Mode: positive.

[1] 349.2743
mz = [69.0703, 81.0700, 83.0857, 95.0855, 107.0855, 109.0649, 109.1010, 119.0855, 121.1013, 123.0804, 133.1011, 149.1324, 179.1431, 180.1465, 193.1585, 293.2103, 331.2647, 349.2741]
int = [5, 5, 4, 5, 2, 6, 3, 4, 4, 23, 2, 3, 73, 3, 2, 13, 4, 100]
ion = ["C5H9+", "C6H9+", "C6H11+", "C7H11+", "", "C7H9O+", "C8H13+", "C9H11+", "", "C8H11O+", "", "C11H17+", "C12H19O+", "", "", "C18H29O3+ (loss of C4H8)", "C22H35O2+ (loss of H2O)", "C22H37O3+ precursor"]
Annotation?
Ion formula C22H37O3+; adduct and structure open. Likely class: Fatty Acyls. Estimated probability 1.00. Retention 6.7 min.

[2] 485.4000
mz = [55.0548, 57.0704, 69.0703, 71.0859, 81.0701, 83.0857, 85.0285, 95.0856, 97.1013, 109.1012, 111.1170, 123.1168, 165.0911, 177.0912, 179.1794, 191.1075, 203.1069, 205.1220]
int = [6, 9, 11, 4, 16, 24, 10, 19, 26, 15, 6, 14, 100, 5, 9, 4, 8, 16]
ion = ["C4H7+", "C4H9+", "C5H9+", "", "C6H9+", "C6H11+", "C4H5O2+", "C7H11+", "C7H13+", "C8H13+", "C8H15+", "C9H15+", "C10H13O2+", "C11H13O2+", "C13H23+", "C12H15O2+", "C13H15O2+", "C13H17O2+"]
What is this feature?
Best formula C32H52O3 as [M+H]+; not identified further. Retention 6.8 min.

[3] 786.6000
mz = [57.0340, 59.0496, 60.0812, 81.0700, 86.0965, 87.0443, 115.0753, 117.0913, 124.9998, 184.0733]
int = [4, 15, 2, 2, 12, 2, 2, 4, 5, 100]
ion = ["", "C3H7O+", "", "", "C5H12N+", "", "", "C6H13O2+", "C2H6O4P+", "C5H15NO4P+"]
Identity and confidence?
Fragments are those of a phosphatidylcholine. Mass fits PC 36:2, C44H84NO8P, as [M+H]+. Retention 7.0 min.

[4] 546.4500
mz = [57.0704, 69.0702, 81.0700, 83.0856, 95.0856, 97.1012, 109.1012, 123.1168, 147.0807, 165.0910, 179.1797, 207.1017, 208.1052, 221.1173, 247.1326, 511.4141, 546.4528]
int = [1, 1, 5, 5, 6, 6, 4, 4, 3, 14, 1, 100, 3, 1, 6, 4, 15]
ion = ["", "", "C6H9+", "C6H11+", "C7H11+", "C7H13+", "", "C9H15+", "", "C10H13O2+", "", "C12H15O3+", "", "", "C15H19O3+", "", "C34H60NO4+ precursor"]
Best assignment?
Likely formula C34H56O4 ([M+NH4]+, ion C34H60NO4+). Estimated probability 0.96. Retention 7.2 min.
Chance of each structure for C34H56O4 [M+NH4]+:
- CC(=O)Oc1c(C)c(C)c2c(c1C)CCC(C)(C(CC=O)CCCC(C)CCCC(C)CCCC(C)C)O2 (in silico) (7%)
- CC(=O)Oc1c(C)c(C)c2c(c1C)CCC(C)(C(CCCC(C)CCCC(C)CCCC(C)C)C(C)=O)O2 (in silico) (3%)
- other (90%)

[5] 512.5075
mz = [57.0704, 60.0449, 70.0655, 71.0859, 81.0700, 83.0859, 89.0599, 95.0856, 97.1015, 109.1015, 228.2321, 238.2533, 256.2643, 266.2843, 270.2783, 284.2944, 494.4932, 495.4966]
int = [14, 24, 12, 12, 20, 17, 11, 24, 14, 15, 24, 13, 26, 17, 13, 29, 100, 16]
ion = ["C4H9+", "C2H6NO+", "C4H8N+", "C5H11+", "C6H9+", "C6H11+", "", "C7H11+", "C7H13+", "C8H13+", "C14H30NO+", "C16H32N+", "C16H34NO+", "C18H36N+", "C17H36NO+", "C18H38NO+", "C32H64NO2+ (loss of H2O)", ""]
Identity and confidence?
Likely formula C32H65NO3 ([M+H]+, ion C32H66NO3+). Estimated probability 0.91. Retention 7.3 min.

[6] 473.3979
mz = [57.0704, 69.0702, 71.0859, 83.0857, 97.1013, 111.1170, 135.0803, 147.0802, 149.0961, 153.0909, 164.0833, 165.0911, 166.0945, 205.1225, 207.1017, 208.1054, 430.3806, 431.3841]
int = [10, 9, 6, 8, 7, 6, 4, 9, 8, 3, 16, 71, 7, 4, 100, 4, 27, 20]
ion = ["C4H9+", "C5H9+", "C5H11+", "C6H11+", "C7H13+", "C8H15+", "C9H11O+", "C10H11O+", "C10H13O+", "C9H13O2+", "", "C10H13O2+", "", "", "C12H15O3+", "", "", ""]
Best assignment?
Level 2: alpha-TOCHOPHERYL ACETATE | C31H52O3 | [M+H]+ | CC(=O)Oc1c(C)c(C)c2c(c1C)CCC(C)(CCCC(C)CCCC(C)CCCC(C)C)O2 The spectrum does not place double bonds or branches. Retention 7.4 min.

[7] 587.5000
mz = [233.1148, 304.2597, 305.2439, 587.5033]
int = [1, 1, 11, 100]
ion = ["C12H18NaO3+", "", "C18H34NaO2+", "C36H68NaO4+ precursor"]
Annotation?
Ion formula C36H68NaO4+; adduct and structure open. Estimated probability 0.91. Retention 7.4 min.

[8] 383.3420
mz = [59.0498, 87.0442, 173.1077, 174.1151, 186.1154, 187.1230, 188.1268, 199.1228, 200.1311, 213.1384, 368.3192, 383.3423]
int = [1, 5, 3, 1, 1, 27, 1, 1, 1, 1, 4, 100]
ion = ["", "", "C11H13N2+", "", "", "C12H15N2+", "", "C13H15N2+", "", "C14H17N2+", "C25H40N2+•", "C26H43N2+ precursor"]
What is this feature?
Ion formula C26H43N2+; adduct and structure open. Estimated probability 0.91. Retention 7.5 min.

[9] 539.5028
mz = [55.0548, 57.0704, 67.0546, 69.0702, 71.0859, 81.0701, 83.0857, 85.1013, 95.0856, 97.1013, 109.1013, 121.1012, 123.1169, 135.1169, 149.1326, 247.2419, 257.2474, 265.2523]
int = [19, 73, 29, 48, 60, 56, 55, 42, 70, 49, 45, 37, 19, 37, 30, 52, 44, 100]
ion = ["C4H7+", "C4H9+", "C5H7+", "C5H9+", "C5H11+", "C6H9+", "C6H11+", "C6H13+", "C7H11+", "C7H13+", "C8H13+", "", "C9H15+", "", "C11H17+", "C18H31+", "C16H33O2+", "C18H33O+"]
Best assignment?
Ion formula C34H67O4+; adduct and structure open. Estimated probability 1.00. Retention 7.5 min.

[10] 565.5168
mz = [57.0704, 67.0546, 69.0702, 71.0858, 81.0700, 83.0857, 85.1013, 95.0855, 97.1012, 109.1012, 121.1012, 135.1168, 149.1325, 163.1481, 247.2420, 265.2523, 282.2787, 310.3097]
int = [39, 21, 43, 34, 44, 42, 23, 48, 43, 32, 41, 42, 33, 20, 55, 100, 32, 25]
ion = ["C4H9+", "C5H7+", "C5H9+", "C5H11+", "C6H9+", "C6H11+", "C6H13+", "C7H11+", "C7H13+", "C8H13+", "", "", "C11H17+", "C12H19+", "C18H31+", "C18H33O+", "", ""]
Identity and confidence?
Ion formula C36H69O4+; adduct and structure open. Likely class: Fatty Acyls. Estimated probability 1.00. Retention 7.6 min.

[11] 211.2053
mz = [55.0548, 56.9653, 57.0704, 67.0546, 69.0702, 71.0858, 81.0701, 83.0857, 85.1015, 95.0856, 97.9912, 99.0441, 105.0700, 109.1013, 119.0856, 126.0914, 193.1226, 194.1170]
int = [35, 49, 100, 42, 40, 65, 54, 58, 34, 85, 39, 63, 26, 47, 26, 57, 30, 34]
ion = ["C4H7+", "", "C4H9+", "C5H7+", "C5H9+", "C5H11+", "C6H9+", "C6H11+", "C6H13+", "C7H11+", "", "", "", "C8H13+", "", "", "", ""]
Annotation?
Ion formula C14H27O+; adduct and structure open. Estimated probability 0.97. Retention 8.7 min.

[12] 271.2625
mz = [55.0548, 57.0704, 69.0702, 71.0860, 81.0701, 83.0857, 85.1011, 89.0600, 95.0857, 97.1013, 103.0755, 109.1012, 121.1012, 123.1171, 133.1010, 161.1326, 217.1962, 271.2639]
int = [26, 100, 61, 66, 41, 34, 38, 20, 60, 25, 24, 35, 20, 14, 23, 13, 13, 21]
ion = ["C4H7+", "C4H9+", "C5H9+", "C5H11+", "C6H9+", "C6H11+", "C6H13+", "", "C7H11+", "C7H13+", "C5H11O2+", "C8H13+", "", "C9H15+", "", "", "", "C17H35O2+ precursor"]
Annotation?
Likely formula C17H34O2 ([M+H]+, ion C17H35O2+). Likely class: Fatty Acyls. Estimated probability 0.94. Retention 8.8 min.
Chance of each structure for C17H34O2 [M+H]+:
- Methyl hexadecanoate, CCCCCCCCCCCCCCCC(=O)OC (30%)
- other (70%)

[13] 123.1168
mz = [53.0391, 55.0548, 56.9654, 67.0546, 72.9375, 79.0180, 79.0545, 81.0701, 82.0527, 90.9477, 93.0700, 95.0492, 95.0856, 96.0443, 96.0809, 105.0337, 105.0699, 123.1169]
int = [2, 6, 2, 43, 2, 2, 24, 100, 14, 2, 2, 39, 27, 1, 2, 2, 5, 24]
ion = ["", "C4H7+ (loss of C5H8)", "", "C5H7+ (loss of C4H8)", "", "", "C6H7+ (loss of C3H8)", "C6H9+ (loss of C3H6)", "", "", "", "", "C7H11+ (loss of C2H4)", "", "", "", "", "C9H15+ precursor"]
Annotation?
Ion formula C9H15+; adduct and structure open. Estimated probability 0.98. Retention 8.9 min.

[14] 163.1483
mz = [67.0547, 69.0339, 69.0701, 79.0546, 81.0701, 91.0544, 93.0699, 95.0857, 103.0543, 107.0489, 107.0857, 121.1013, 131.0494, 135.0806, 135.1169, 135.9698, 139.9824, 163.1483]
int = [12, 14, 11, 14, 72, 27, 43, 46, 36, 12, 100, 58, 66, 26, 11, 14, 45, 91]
ion = ["C5H7+ (loss of C7H12)", "", "C5H9+ (loss of C7H10)", "C6H7+ (loss of C6H12)", "C6H9+ (loss of C6H10)", "C7H7+ (loss of C5H12)", "C7H9+ (loss of C5H10)", "C7H11+ (loss of C5H8)", "", "", "C8H11+ (loss of C4H8)", "", "", "", "", "", "", "C12H19+ precursor"]
Which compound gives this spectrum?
Ion formula C12H19+; adduct and structure open. Estimated probability 0.99. Retention 8.9 min.

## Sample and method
Species: Homo sapiens
MS platform: Q Exactive
Study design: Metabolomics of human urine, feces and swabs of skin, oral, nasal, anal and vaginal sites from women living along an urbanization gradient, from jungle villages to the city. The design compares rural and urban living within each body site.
Sample metadata: extract: ethanol-water (9:1); method: C18 positive ESI, Q Exactive; clinical group: healthy; material: feces
Project: Amerindians UrbanizationGradient
